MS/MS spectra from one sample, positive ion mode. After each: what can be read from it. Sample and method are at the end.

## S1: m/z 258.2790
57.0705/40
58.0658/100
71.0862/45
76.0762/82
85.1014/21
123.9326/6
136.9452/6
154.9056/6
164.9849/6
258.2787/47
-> C16H36NO+; most likely C16H35NO as [M+H]+. No structure assigned. Elutes at 9.9 min.
Peak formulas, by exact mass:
57.0705 C4H9+
58.0658 C3H8N+
71.0862 C5H11+
76.0762 C3H10NO+
85.1014 C6H13+
258.2787 C16H36NO+ precursor

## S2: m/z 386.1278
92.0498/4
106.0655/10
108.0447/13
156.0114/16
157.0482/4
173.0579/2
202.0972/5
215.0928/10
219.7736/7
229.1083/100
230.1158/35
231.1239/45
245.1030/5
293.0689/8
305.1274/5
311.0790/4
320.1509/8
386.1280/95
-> C18H20N5O3S+; most likely C18H19N5O3S as [M+H]+. No structure assigned. Class: Benzene and substituted derivatives. Elutes at 10.3 min.
Peak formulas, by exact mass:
106.0655 C7H8N+
108.0447 C6H6NO+
156.0114 C6H6NO2S+
202.0972 C11H12N3O+
215.0928 C11H11N4O+
229.1083 C12H13N4O+
230.1158 C12H14N4O+•
231.1239 C12H15N4O+
245.1030 C12H13N4O2+
320.1509 C18H18N5O+ (H2O2S lost)
386.1280 C18H20N5O3S+ precursor
Possible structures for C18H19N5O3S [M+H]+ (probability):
Nc1ccc(S(=O)(=O)Nc2nc3ccccc3nc2N2CCOCC2)cc1 (0.11)
none of these (0.89)

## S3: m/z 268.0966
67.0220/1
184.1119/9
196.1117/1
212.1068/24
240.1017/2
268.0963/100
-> Ion formula C16H14NO3+; adduct and structure open. Class: Coumarins and derivatives. Elutes at 10.5 min.
Peak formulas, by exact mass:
184.1119 C13H14N+ (C3O3 lost)
212.1068 C14H14NO+ (C2O2 lost)
240.1017 C15H14NO2+ (CO lost)
268.0963 C16H14NO3+ precursor
Possible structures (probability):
Coumarin 343, O=C(O)c1cc2cc3c4c(c2oc1=O)CCCN4CCC3 as [M+H-H2O]+ (0.30)
Cc1cc(=O)oc2c1c(=O)n1c3c(cccc23)CCC1 as [M+H]+ (0.04)
none of these (0.66)

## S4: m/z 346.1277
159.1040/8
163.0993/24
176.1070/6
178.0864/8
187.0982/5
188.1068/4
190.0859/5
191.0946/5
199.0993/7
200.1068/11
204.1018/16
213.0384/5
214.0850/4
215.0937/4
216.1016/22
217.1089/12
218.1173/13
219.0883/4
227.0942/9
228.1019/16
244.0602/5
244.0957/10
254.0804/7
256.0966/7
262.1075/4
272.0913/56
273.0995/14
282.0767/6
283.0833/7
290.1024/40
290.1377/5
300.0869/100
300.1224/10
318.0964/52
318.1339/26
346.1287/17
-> Ion formula C18H20NO6+; adduct and structure open. Elutes at 10.6 min.
Peak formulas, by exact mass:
163.0993 C10H13NO+•
176.1070 C11H14NO+
178.0864 C10H12NO2+
188.1068 C12H14NO+
190.0859 C11H12NO2+
200.1068 C13H14NO+
204.1018 C12H14NO2+
216.1016 C13H14NO2+
218.1173 C13H16NO2+
228.1019 C14H14NO2+
244.0602 C13H10NO4+
256.0966 C15H14NO3+ (C3H6O3 lost)
262.1075 C14H16NO4+ (C4H4O2 lost)
272.0913 C15H14NO4+ (C3H6O2 lost)
273.0995 C15H15NO4+•
282.0767 C16H12NO4+ (C2H8O2 lost)
290.1024 C15H16NO5+ (C3H4O lost)
300.0869 C16H14NO5+ (C2H6O lost)
318.1339 C17H20NO5+ (CO lost)
346.1287 C18H20NO6+ precursor

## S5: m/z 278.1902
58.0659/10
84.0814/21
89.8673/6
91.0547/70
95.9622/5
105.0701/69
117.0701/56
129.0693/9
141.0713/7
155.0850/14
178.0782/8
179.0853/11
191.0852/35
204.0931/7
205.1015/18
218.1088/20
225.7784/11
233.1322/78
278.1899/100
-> Ion formula C20H24N+; adduct and structure open. Class: Dibenzocycloheptenes. Elutes at 10.8 min.
Peak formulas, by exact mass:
58.0659 C3H8N+
84.0814 C5H10N+
91.0547 C7H7+
105.0701 C8H9+
117.0701 C9H9+
129.0693 C10H9+
155.0850 C12H11+
178.0782 C14H10+•
179.0853 C14H11+ (C6H13N lost)
191.0852 C15H11+ (C5H13N lost)
205.1015 C16H13+ (C4H11N lost)
218.1088 C17H14+•
233.1322 C18H17+ (C2H7N lost)
278.1899 C20H24N+ precursor

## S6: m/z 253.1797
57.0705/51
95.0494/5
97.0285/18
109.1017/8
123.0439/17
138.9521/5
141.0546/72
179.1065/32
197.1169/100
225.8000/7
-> C15H25O3+; most likely C15H24O3 as [M+H]+. No structure assigned. Elutes at 11.0 min.
Peak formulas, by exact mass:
57.0705 C4H9+
95.0494 C6H7O+
97.0285 C5H5O2+
109.1017 C8H13+
123.0439 C7H7O2+
141.0546 C7H9O3+
179.1065 C11H15O2+ (C4H10O lost)
197.1169 C11H17O3+ (C4H8 lost)
Possible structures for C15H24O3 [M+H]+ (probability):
5,7-ditert-butyl-8-oxabicyclo[3.2.1]octane-3,6-dione, CC(C)(C)C1C(=O)C2(C(C)(C)C)CC(=O)CC1O2 (0.07)
CC(C)(C)CC(=O)C=CC=CC(=O)OC(C)(C)C (in silico) (0.04)
none of these (0.89)

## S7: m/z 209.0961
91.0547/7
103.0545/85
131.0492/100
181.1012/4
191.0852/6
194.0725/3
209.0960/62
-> C15H13O+; most likely C15H12O as [M+H]+. No structure assigned. Elutes at 11.1 min.
Peak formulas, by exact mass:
91.0547 C7H7+
103.0545 C8H7+
131.0492 C9H7O+ (C6H6 lost)
181.1012 C14H13+ (CO lost)
191.0852 C15H11+ (H2O lost)
209.0960 C15H13O+ precursor
Possible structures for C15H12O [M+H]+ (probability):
Chalcone, O=C(C=Cc1ccccc1)c1ccccc1 (0.09)
3,3-diphenylprop-1-en-1-one, O=C=CC(c1ccccc1)c1ccccc1 (0.08)
none of these (0.83)

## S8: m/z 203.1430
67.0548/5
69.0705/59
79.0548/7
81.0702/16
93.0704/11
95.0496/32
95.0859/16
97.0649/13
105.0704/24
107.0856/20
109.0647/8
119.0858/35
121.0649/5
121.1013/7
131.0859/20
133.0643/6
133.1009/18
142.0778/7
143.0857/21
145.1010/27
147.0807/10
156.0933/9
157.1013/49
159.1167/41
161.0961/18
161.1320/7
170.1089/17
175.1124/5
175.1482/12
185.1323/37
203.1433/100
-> Ion formula C14H19O+; adduct and structure open. Elutes at 11.2 min.
Peak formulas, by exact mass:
67.0548 C5H7+
69.0705 C5H9+
79.0548 C6H7+
81.0702 C6H9+
93.0704 C7H9+
95.0496 C6H7O+
95.0859 C7H11+
97.0649 C6H9O+
105.0704 C8H9+ (C6H10O lost)
107.0856 C8H11+ (C6H8O lost)
109.0647 C7H9O+ (C7H10 lost)
119.0858 C9H11+ (C5H8O lost)
121.0649 C8H9O+ (C6H10 lost)
121.1013 C9H13+ (C5H6O lost)
131.0859 C10H11+ (C4H8O lost)
133.0643 C9H9O+ (C5H10 lost)
133.1009 C10H13+ (C4H6O lost)
142.0778 C11H10+•
143.0857 C11H11+ (C3H8O lost)
145.1010 C11H13+ (C3H6O lost)
147.0807 C10H11O+ (C4H8 lost)
156.0933 C12H12+•
157.1013 C12H13+ (C2H6O lost)
159.1167 C12H15+ (C2H4O lost)
161.0961 C11H13O+ (C3H6 lost)
161.1320 C12H17+ (C2H2O lost)
170.1089 C13H14+•
175.1124 C12H15O+ (C2H4 lost)
175.1482 C13H19+ (CO lost)
185.1323 C14H17+ (H2O lost)
203.1433 C14H19O+ precursor

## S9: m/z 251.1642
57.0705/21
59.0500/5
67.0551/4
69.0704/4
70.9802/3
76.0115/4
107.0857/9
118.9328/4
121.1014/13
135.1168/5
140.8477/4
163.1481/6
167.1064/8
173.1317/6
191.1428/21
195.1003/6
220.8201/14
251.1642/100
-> Ion formula C15H23O3+; adduct and structure open. Elutes at 11.2 min.
Peak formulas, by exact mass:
57.0705 C4H9+
59.0500 C3H7O+
67.0551 C5H7+
69.0704 C5H9+
107.0857 C8H11+
121.1014 C9H13+
135.1168 C10H15+
163.1481 C12H19+ (C3H4O3 lost)
167.1064 C10H15O2+ (C5H8O lost)
191.1428 C13H19O+ (C2H4O2 lost)
251.1642 C15H23O3+ precursor

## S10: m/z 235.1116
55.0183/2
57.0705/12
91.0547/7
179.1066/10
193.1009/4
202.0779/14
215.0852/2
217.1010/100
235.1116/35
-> C17H15O+; most likely C17H14O as [M+H]+. No structure assigned. Elutes at 11.3 min.
Peak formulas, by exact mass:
91.0547 C7H7+
202.0779 C16H10+•
217.1010 C17H13+ (H2O lost)
235.1116 C17H15O+ precursor
Possible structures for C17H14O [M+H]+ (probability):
CC(=O)C1c2ccccc2C=Cc2ccccc21 (0.43)
CC12CC(=O)C(c3ccccc31)c1ccccc12 (0.08)
CC(=O)C12CC(c3ccccc31)c1ccccc12 (0.05)
CC(=O)c1ccccc1C1C=Cc2ccccc21 (in silico) (0.03)
none of these (0.41)

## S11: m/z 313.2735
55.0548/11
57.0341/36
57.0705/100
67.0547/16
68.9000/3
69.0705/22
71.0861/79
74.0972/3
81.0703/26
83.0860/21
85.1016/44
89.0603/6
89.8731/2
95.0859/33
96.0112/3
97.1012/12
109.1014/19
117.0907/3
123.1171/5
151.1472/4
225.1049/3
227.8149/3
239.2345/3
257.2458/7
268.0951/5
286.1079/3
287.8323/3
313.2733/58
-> Ion formula C19H37O3+; adduct and structure open. Class: Glycerolipids. Elutes at 11.4 min.
Peak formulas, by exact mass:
55.0548 C4H7+
57.0341 C3H5O+
57.0705 C4H9+
67.0547 C5H7+
69.0705 C5H9+
71.0861 C5H11+
81.0703 C6H9+
83.0860 C6H11+
85.1016 C6H13+
95.0859 C7H11+
97.1012 C7H13+
109.1014 C8H13+
123.1171 C9H15+
313.2733 C19H37O3+ precursor

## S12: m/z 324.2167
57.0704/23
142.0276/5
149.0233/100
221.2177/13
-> Ion formula C18H30NO4+; adduct and structure open. Class: Benzene and substituted derivatives. Elutes at 11.6 min.
Peak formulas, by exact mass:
57.0704 C4H9+
149.0233 C8H5O3+

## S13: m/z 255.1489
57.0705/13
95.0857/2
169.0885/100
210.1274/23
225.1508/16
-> C16H19N2O+; most likely C16H18N2O as [M+H]+. No structure assigned. Class: Benzene and substituted derivatives. Elutes at 11.7 min.
Peak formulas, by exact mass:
57.0705 C4H9+
169.0885 C12H11N+•
210.1274 C15H16N+ (CH3NO lost)
Possible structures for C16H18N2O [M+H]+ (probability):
N-(4-tert-butylphenyl)-N-phenylnitrous amide, CC(C)(C)c1ccc(N(N=O)c2ccccc2)cc1 (0.48)
none of these (0.52)

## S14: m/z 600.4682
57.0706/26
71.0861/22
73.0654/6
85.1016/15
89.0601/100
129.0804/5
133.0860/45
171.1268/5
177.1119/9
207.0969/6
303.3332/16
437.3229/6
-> Putatively Polidocanol (C30H62O10, [M+NH4]+): C(CCCCCCCCCC)COCCOCCOCCOCCOCCOCCOCCOCCOCCO The spectrum does not place double bonds or branches. Belongs to Organic oxygen compounds > Organooxygen compounds. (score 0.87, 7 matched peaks). Elutes at 11.8 min.
Peak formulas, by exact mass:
57.0706 C4H9+
71.0861 C5H11+
73.0654 C4H9O+
85.1016 C6H13+
89.0601 C4H9O2+
133.0860 C6H13O3+
177.1119 C8H17O4+

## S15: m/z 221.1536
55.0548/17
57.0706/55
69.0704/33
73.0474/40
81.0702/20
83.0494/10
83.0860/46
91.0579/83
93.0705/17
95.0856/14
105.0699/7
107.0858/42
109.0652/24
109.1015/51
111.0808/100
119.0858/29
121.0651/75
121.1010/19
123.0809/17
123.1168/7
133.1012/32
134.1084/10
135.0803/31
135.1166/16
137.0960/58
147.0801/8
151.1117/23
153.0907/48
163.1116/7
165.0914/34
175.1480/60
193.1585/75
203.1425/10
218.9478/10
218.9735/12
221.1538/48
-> Ion formula C14H21O2+; adduct and structure open. Elutes at 11.8 min.
Peak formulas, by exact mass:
55.0548 C4H7+
57.0706 C4H9+
69.0704 C5H9+
81.0702 C6H9+
83.0494 C5H7O+
83.0860 C6H11+
93.0705 C7H9+
95.0856 C7H11+
105.0699 C8H9+
107.0858 C8H11+
109.0652 C7H9O+
109.1015 C8H13+
111.0808 C7H11O+
119.0858 C9H11+
121.0651 C8H9O+
121.1010 C9H13+
123.0809 C8H11O+ (C6H10O lost)
123.1168 C9H15+ (C5H6O2 lost)
133.1012 C10H13+ (C4H8O2 lost)
134.1084 C10H14+•
135.0803 C9H11O+ (C5H10O lost)
135.1166 C10H15+ (C4H6O2 lost)
137.0960 C9H13O+ (C5H8O lost)
147.0801 C10H11O+ (C4H10O lost)
151.1117 C10H15O+ (C4H6O lost)
153.0907 C9H13O2+ (C5H8 lost)
163.1116 C11H15O+ (C3H6O lost)
165.0914 C10H13O2+ (C4H8 lost)
175.1480 C13H19+ (CH2O2 lost)
193.1585 C13H21O+ (CO lost)
203.1425 C14H19O+ (H2O lost)
221.1538 C14H21O2+ precursor

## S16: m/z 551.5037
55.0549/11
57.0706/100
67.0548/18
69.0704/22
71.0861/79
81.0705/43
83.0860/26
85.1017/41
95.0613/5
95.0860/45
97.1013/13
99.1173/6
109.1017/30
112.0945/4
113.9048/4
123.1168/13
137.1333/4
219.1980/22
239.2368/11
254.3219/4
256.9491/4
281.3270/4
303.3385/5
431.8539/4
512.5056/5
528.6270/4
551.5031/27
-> Ion formula C35H67O4+; adduct and structure open. Class: Glycerolipids. Elutes at 11.9 min.
Peak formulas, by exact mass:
55.0549 C4H7+
57.0706 C4H9+
67.0548 C5H7+
69.0704 C5H9+
71.0861 C5H11+
81.0705 C6H9+
83.0860 C6H11+
85.1017 C6H13+
95.0860 C7H11+
97.1013 C7H13+
99.1173 C7H15+
109.1017 C8H13+
123.1168 C9H15+
137.1333 C10H17+
239.2368 C16H31O+
551.5031 C35H67O4+ precursor

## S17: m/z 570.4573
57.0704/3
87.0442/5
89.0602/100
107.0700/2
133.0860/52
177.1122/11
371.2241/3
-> C29H64NO9+; most likely C29H60O9 as [M+NH4]+. No structure assigned. Class: Organooxygen compounds. Elutes at 11.9 min.
Peak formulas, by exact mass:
87.0442 C4H7O2+
89.0602 C4H9O2+
133.0860 C6H13O3+
177.1122 C8H17O4+
Possible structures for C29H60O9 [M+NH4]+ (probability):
CCCCCCCCCCCC(C)OCCOCCOCCOCCOCCOCCOCCOCCO (0.26)
CCCCCCCCCCCCCOCCOCCOCCOCCOCCOCCOCCOCCO (0.14)
CCCCCCCCCCC(CC)OCCOCCOCCOCCOCCOCCOCCOCCO (in silico) (0.04)
CCCCCCC(CCCCCC)OCCOCCOCCOCCOCCOCCOCCOCCO (in silico) (0.03)
none of these (0.53)

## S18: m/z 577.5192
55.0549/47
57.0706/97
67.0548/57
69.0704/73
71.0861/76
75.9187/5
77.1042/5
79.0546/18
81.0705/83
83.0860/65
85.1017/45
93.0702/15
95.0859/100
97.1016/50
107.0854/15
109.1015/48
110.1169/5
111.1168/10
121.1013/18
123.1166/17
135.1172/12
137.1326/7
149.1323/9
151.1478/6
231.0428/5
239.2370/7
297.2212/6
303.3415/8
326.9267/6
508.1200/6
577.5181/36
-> Ion formula C37H69O4+; adduct and structure open. Class: Glycerolipids. Elutes at 12.0 min.
Peak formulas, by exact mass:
55.0549 C4H7+
57.0706 C4H9+
67.0548 C5H7+
69.0704 C5H9+
71.0861 C5H11+
79.0546 C6H7+
81.0705 C6H9+
83.0860 C6H11+
85.1017 C6H13+
93.0702 C7H9+
95.0859 C7H11+
97.1016 C7H13+
107.0854 C8H11+
109.1015 C8H13+
111.1168 C8H15+
121.1013 C9H13+
123.1166 C9H15+
135.1172 C10H15+
137.1326 C10H17+
149.1323 C11H17+
151.1478 C11H19+
239.2370 C16H31O+
297.2212 C21H29O+
577.5181 C37H69O4+ precursor

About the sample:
MS platform: Q Exactive HF
Preparation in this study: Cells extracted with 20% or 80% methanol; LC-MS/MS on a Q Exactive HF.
Run type: pooled QC
Project: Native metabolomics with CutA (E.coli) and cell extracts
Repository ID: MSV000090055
